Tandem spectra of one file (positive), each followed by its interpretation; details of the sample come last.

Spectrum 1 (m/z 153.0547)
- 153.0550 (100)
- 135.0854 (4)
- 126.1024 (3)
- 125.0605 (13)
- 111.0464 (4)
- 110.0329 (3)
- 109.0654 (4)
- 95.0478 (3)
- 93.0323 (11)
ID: Vanillin, COc1cc(C=O)ccc1O; C8H8O3, [M+H]+. No standard was run. Class: Phenols. (p = 0.93). Retention time: 160 s.
Peak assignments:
153.0550: C8H9O3+ precursor
125.0605: C7H9O2+ (loss of CO)
109.0654: C7H9O+ (loss of CO2)
95.0478: C6H7O+ (loss of C2H2O2)
93.0323: C6H5O+ (loss of C2H4O2)
Candidates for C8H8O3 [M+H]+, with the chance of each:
93% Vanillin, COc1cc(C=O)ccc1O
7% not listed

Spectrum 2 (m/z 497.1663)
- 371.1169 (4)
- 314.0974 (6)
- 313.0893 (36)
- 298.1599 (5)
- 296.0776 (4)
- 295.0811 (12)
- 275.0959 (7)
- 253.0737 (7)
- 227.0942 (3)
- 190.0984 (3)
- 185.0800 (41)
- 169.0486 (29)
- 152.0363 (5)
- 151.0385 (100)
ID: C23H29O12+; most likely C23H28O12 as [M+H]+. No structure assigned. Class: Tannins. (p = 0.95). Retention time: 209 s.
Peak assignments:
313.0893: C14H17O8+ (loss of C9H12O4)
295.0811: C14H15O7+
275.0959: C8H19O10+
185.0800: C9H13O4+
169.0486: C8H9O4+
151.0385: C8H7O3+
Candidates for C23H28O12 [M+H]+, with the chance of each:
44% COc1cc(C(=O)OCC2OC(Oc3cc(OC)c(OC)c(OC)c3)C(O)C(O)C2O)ccc1O
56% not listed

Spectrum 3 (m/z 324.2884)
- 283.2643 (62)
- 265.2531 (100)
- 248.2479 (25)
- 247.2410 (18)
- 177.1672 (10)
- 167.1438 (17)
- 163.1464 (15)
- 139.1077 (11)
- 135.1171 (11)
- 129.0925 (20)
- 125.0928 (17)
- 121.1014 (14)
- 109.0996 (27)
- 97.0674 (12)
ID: The ion is C20H38NO2+. (p = 0.96). Retention time: 458 s.
Peak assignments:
283.2643: C18H35O2+ (loss of C2H3N)
265.2531: C18H33O+ (loss of C2H5NO)
247.2410: C18H31+ (loss of C2H7NO2)
167.1438: C11H19O+ (loss of C9H19NO)
135.1171: C10H15+ (loss of C10H23NO2)
121.1014: C9H13+

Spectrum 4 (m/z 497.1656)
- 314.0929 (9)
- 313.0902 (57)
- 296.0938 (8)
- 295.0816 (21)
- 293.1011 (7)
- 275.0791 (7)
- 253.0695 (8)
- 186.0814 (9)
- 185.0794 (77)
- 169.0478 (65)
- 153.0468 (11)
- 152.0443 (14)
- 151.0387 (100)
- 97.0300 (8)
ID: C23H29O12+; most likely C23H28O12 as [M+H]+. No structure assigned. Class: Tannins. (p = 0.95). Retention time: 209 s.
Peak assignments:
313.0902: C14H17O8+ (loss of C9H12O4)
295.0816: C14H15O7+
293.1011: C15H17O6+
253.0695: C12H13O6+
185.0794: C9H13O4+
151.0387: C8H7O3+
Candidates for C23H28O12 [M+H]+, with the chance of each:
44% COc1cc(C(=O)OCC2OC(Oc3cc(OC)c(OC)c(OC)c3)C(O)C(O)C2O)ccc1O
56% not listed

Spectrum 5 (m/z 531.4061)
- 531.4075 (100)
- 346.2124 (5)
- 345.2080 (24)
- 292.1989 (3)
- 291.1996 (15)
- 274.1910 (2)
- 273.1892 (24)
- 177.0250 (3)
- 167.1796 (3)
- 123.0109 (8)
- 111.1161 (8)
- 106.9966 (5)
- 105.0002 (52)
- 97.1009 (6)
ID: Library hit: CCCCCCCCCCCCOC(=O)CCSCCC(=O)OCCCCCCC(O)CCCCC; C30H58O5S; [M+H]+. Chain isomers are possible. Belongs to Organic acids and derivatives > Carboxylic acids and derivatives. Retention time: 536 s.
Peak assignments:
531.4075: C30H59O5S+ precursor
345.2080: C18H33O4S+ (loss of C12H26O)
291.1996: C15H31O3S+
273.1892: C15H29O2S+
167.1796: C12H23+
123.0109: C3H7O3S+
111.1161: C8H15+
105.0002: C3H5O2S+
97.1009: C7H13+

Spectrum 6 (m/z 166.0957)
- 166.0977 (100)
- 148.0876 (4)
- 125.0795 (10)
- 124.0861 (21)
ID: C8H12N3O+; most likely C8H11N3O as [M+H]+. No structure assigned. (p = 0.94). Retention time: 551 s.
Peak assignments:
166.0977: C8H12N3O+ precursor
148.0876: C8H10N3+ (loss of H2O)
124.0861: C6H10N3+ (loss of C2H2O)
Candidates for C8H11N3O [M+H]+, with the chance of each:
35% N-(4,6-dimethylpyrimidin-2-yl)acetamide, CC(=O)Nc1nc(C)cc(C)n1
5% N-(2,4-diaminophenyl)acetamide, CC(=O)Nc1ccc(N)cc1N
60% not listed

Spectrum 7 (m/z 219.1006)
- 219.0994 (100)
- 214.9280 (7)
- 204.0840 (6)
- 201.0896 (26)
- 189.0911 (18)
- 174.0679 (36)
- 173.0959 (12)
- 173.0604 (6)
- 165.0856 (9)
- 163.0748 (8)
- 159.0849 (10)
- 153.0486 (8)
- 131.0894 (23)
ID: The ion is C13H15O3+. (p = 0.98). Retention time: 175 s.
Peak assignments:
219.0994: C13H15O3+ precursor
201.0896: C13H13O2+ (loss of H2O)
189.0911: C12H13O2+ (loss of CH2O)
174.0679: C11H10O2+•
173.0959: C12H13O+ (loss of CH2O2)
173.0604: C11H9O2+ (loss of C2H6O)
163.0748: C10H11O2+ (loss of C3H4O)
Candidates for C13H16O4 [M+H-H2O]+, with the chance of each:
25% CC(=O)c1ccc2c(c1)C(O)C(C(C)(C)O)O2
75% not listed

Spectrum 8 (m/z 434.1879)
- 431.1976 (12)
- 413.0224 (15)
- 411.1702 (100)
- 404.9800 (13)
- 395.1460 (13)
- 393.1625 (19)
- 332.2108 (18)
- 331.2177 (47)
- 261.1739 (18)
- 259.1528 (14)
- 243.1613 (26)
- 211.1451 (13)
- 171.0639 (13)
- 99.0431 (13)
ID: Unknown. Retention time: 353 s.

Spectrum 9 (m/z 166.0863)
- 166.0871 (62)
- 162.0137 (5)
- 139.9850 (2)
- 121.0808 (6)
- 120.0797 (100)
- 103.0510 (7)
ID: C9H12NO2+; most likely C9H11NO2 as [M+H]+. No structure assigned. (p = 0.98). Retention time: 48 s.
Peak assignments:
166.0871: C9H12NO2+ precursor
120.0797: C8H10N+ (loss of CH2O2)
Candidates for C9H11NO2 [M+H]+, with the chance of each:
30% Phenylalanine, NC(Cc1ccccc1)C(=O)O
5% Atrolactamide, CC(O)(C(N)=O)c1ccccc1
65% not listed

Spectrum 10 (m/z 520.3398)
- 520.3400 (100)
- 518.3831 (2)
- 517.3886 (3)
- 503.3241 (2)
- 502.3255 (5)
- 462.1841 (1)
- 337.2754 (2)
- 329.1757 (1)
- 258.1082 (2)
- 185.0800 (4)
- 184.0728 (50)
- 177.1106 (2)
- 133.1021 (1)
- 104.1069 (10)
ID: lysophosphatidylcholine; LPC 18:2; C26H50NO7P; [M+H]+. Retention time: 345 s.
Peak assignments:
520.3400: C26H51NO7P+ precursor
502.3255: C26H49NO6P+ (loss of H2O)
258.1082: C8H21NO6P+
185.0800: C9H13O4+
184.0728: C5H15NO4P+
104.1069: C5H14NO+

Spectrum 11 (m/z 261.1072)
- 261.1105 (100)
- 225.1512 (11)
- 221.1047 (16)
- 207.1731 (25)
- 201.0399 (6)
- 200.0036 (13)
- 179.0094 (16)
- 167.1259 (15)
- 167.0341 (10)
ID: Unknown. Retention time: 254 s.

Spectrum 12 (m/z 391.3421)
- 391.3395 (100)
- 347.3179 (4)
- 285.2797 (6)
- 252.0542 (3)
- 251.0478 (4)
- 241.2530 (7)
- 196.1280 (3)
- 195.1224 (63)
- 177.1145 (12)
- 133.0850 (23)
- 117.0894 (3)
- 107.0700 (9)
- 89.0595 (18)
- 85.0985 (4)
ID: C22H47O5+; most likely C22H46O5 as [M+H]+. No structure assigned. Class: Organooxygen compounds. (p = 0.96). Retention time: 437 s.
Peak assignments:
391.3395: C22H47O5+ precursor
347.3179: C20H43O4+ (loss of C2H4O)
285.2797: C18H37O2+ (loss of C4H10O3)
241.2530: C16H33O+ (loss of C6H14O4)
195.1224: C8H19O5+ (loss of C14H28)
107.0700: C4H11O3+
Candidates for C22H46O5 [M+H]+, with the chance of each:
48% 2-[2-[2-(2-tetradecoxyethoxy)ethoxy]ethoxy]ethanol, CCCCCCCCCCCCCCOCCOCCOCCOCCO
52% not listed

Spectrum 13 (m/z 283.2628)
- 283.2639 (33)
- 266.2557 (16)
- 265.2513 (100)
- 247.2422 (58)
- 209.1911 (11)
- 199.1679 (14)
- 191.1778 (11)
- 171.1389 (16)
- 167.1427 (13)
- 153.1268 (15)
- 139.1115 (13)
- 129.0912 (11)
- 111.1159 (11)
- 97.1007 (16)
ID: The ion is C18H35O2+. (p = 1.00). Retention time: 458 s.
Peak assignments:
283.2639: C18H35O2+ precursor
265.2513: C18H33O+ (loss of H2O)
247.2422: C18H31+ (loss of 2 H2O)
209.1911: C14H25O+ (loss of C4H10O)
199.1679: C12H23O2+ (loss of C6H12)
171.1389: C10H19O2+ (loss of C8H16)
167.1427: C11H19O+ (loss of C7H16O)
153.1268: C10H17O+ (loss of C8H18O)
139.1115: C9H15O+ (loss of C9H20O)
129.0912: C7H13O2+ (loss of C11H22)
111.1159: C8H15+ (loss of C10H20O2)
97.1007: C7H13+ (loss of C11H22O2)

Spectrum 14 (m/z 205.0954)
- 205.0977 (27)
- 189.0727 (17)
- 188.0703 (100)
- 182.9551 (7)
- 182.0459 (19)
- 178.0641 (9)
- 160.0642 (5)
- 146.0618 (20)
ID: Tryptophan, NC(Cc1c[nH]c2ccccc12)C(=O)O; C11H12N2O2, [M+H]+. No standard was run. Class: Indoles and derivatives. (p = 0.94). Retention time: 102 s.
Peak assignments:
205.0977: C11H13N2O2+ precursor
188.0703: C11H10NO2+ (loss of NH3)
Candidates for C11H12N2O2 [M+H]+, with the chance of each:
94% Tryptophan, NC(Cc1c[nH]c2ccccc12)C(=O)O
6% not listed

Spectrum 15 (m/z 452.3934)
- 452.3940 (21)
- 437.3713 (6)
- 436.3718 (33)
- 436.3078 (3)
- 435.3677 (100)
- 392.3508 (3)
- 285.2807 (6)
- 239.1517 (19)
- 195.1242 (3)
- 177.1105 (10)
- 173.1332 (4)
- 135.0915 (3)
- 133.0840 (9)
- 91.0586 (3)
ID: The ion is C24H54NO6+. Another ion of the same compound would help confirm this. (p = 0.93). Retention time: 436 s.
Peak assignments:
452.3940: C24H54NO6+ precursor
435.3677: C24H51O6+ (loss of NH3)

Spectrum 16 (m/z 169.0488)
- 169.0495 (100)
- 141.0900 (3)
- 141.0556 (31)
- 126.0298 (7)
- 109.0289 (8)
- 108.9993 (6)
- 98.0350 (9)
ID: C8H9O4+; most likely C8H8O4 as [M+H]+. No structure assigned. (p = 0.80). Retention time: 135 s.
Peak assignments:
169.0495: C8H9O4+ precursor
141.0556: C7H9O3+ (loss of CO)
126.0298: C6H6O3+•
109.0289: C6H5O2+ (loss of C2H4O2)
Candidates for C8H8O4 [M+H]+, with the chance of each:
30% 2,6-Dimethoxyquinone, COC1=CC(=O)C=C(OC)C1=O
17% 2,5-Dimethoxy-1,4-benzoquinone, COC1=CC(=O)C(OC)=CC1=O
9% 4,5-dimethoxycyclohexa-3,5-diene-1,2-dione, COC1=CC(=O)C(=O)C=C1OC
5% 3,5-dimethoxycyclohexa-3,5-diene-1,2-dione, COC1=CC(=O)C(=O)C(OC)=C1
39% not listed

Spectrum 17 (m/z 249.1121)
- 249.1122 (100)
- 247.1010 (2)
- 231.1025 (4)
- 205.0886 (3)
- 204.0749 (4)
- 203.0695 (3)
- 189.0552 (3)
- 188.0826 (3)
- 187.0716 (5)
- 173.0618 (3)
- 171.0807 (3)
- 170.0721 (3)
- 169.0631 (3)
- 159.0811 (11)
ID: The ion is C14H17O4+. (p = 0.99). Retention time: 183 s.
Peak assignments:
249.1122: C14H17O4+ precursor
231.1025: C14H15O3+ (loss of H2O)
203.0695: C12H11O3+ (loss of C2H6O)
189.0552: C11H9O3+ (loss of C3H8O)
188.0826: C12H12O2+•
171.0807: C12H11O+ (loss of C2H6O3)
170.0721: C12H10O+•
159.0811: C11H11O+ (loss of C3H6O3)

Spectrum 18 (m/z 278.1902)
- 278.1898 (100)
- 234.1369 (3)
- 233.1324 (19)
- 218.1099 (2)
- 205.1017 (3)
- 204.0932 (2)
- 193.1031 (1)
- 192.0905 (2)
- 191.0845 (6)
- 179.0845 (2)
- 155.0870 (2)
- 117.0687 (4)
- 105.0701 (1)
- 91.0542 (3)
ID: The ion is C20H24N+. Class: Dibenzocycloheptenes. (p = 1.00). Retention time: 250 s.
Peak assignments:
278.1898: C20H24N+ precursor
233.1324: C18H17+ (loss of C2H7N)
218.1099: C17H14+•
205.1017: C16H13+ (loss of C4H11N)
191.0845: C15H11+ (loss of C5H13N)
179.0845: C14H11+ (loss of C6H13N)
117.0687: C9H9+ (loss of C11H15N)
105.0701: C8H9+ (loss of C12H15N)
91.0542: C7H7+ (loss of C13H17N)

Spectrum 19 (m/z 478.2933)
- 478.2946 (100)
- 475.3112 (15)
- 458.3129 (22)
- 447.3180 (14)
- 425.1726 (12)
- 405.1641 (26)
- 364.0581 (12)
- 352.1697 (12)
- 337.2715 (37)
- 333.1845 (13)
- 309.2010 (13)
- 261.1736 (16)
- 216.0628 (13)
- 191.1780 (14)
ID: lysophosphatidylethanolamine; LPE 18:2; C23H44NO7P; [M+H]+. Retention time: 342 s.
Peak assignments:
478.2946: C23H45NO7P+ precursor
337.2715: C21H37O3+ (loss of C2H8NO4P)
333.1845: C16H30O5P+ (loss of C7H15NO2)
261.1736: C16H23NO2+•
216.0628: C5H15NO6P+
191.1780: C14H23+

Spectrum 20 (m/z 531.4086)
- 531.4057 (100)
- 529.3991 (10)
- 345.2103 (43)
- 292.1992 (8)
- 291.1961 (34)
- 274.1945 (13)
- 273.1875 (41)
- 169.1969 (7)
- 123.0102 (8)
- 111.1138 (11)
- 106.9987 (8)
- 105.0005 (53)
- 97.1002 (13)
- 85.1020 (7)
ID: [M+H]+ of C30H58O5S; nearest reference CCCCCCCCCCCCOC(=O)CCSCCC(=O)OCCCCCCC(O)CCCCC, or a close isomer. The spectrum does not place double bonds or branches. (Organic acids and derivatives / Carboxylic acids and derivatives). Retention time: 534 s.
Peak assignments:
345.2103: C18H33O4S+ (loss of C12H26O)
291.1961: C18H27O3+
273.1875: C15H29O2S+
123.0102: C3H7O3S+
105.0005: C3H5O2S+
97.1002: C7H13+
85.1020: C6H13+

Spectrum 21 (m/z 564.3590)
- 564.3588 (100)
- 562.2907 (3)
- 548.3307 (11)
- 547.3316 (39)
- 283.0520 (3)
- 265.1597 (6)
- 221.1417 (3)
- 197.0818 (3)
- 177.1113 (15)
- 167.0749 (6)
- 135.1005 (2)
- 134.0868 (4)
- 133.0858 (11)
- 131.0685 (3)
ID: The ion is C24H54NO13+. Class: Organooxygen compounds. (p = 1.00). Retention time: 182 s.
Peak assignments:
564.3588: C24H54NO13+ precursor
548.3307: C23H50NO13+ (loss of CH4)
547.3316: C24H51O13+ (loss of NH3)
265.1597: C19H21O+
197.0818: C10H13O4+
177.1113: C8H17O4+
135.1005: C6H15O3+
133.0858: C6H13O3+

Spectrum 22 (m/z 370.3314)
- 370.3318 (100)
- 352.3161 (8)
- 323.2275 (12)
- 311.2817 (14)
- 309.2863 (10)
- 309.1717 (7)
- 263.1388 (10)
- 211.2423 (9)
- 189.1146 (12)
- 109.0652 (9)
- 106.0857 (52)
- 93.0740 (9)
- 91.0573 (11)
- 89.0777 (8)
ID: The ion is C22H44NO3+. (p = 0.94). Retention time: 407 s.
Peak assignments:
370.3318: C22H44NO3+ precursor
211.2423: C15H31+ (loss of C7H13NO3)
109.0652: C7H9O+
106.0857: C4H12NO2+

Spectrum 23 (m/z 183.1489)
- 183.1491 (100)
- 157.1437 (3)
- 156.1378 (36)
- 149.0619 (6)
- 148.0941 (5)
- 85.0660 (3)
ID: C10H19N2O+; most likely C10H18N2O as [M+H]+. No structure assigned. (p = 0.92). Retention time: 203 s.
Peak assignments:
183.1491: C10H19N2O+ precursor
156.1378: C9H18NO+ (loss of HCN)

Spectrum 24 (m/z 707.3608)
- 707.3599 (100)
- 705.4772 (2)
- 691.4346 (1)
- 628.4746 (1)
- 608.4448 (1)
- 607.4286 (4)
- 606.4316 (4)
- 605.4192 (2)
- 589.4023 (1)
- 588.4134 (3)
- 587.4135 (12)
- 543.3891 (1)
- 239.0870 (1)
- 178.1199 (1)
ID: Not annotated. Retention time: 373 s.

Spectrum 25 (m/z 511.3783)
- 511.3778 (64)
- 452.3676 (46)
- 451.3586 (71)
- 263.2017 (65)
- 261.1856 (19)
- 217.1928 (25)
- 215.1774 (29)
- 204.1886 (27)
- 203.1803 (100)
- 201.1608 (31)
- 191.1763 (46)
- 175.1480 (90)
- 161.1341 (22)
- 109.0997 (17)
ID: The ion is C33H51O4+. Class: Prenol lipids. (p = 0.98). Retention time: 474 s.
Peak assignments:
511.3778: C33H51O4+ precursor
452.3676: C31H48O2+•
451.3586: C31H47O2+ (loss of C2H4O2)
263.2017: C17H27O2+
261.1856: C17H25O2+
204.1886: C15H24+•
203.1803: C15H23+
175.1480: C13H19+

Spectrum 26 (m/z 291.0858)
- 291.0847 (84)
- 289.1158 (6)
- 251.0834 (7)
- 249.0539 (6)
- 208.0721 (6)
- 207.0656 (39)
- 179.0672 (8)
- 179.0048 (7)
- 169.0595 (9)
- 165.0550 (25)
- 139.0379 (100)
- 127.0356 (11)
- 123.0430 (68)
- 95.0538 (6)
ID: Tentative: epicatechin (C15H14O6, [M+H]+), Oc1cc(O)c2c(c1)OC(c1ccc(O)c(O)c1)C(O)C2, or a close isomer. Alternative with the same formula: 3`,4,4`,5,7-Pentahydroxyflavan (Oc1cc(O)c2c(c1)OC(c1ccc(O)c(O)c1)CC2O). (Phenylpropanoids and polyketides > Flavonoids). Retention time: 138 s.
Peak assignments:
291.0847: C15H15O6+ precursor
207.0656: C11H11O4+ (loss of C4H4O2)
165.0550: C9H9O3+ (loss of C6H6O3)
139.0379: C7H7O3+ (loss of C8H8O3)
123.0430: C7H7O2+ (loss of C8H8O4)

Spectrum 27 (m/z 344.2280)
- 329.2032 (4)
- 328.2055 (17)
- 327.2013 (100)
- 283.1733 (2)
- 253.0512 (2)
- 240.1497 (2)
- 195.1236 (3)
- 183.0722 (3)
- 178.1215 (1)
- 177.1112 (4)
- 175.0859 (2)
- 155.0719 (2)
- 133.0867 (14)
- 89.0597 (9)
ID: heptaethylene glycol, OCCOCCOCCOCCOCCOCCOCCO; C14H30O8, [M+NH4]+. No standard was run. Class: Organooxygen compounds. (p = 0.96). Retention time: 150 s.
Peak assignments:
327.2013: C14H31O8+ (loss of NH3)
177.1112: C8H17O4+ from *CCOCCOCCOCCO
133.0867: C6H13O3+ from *CCOCCOCCO
89.0597: C4H9O2+ from *CCOCCO
Candidates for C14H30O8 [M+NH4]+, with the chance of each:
96% heptaethylene glycol, OCCOCCOCCOCCOCCOCCOCCO
4% not listed

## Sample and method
Organism or sample type: Homo sapiens
Mass spectrometer: maXis
Preparation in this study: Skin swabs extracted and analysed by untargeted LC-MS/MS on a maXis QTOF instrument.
Clinical group: psoriasis
Material: skin swab
Dataset: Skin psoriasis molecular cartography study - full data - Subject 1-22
Keywords: Skin, Psoriasis
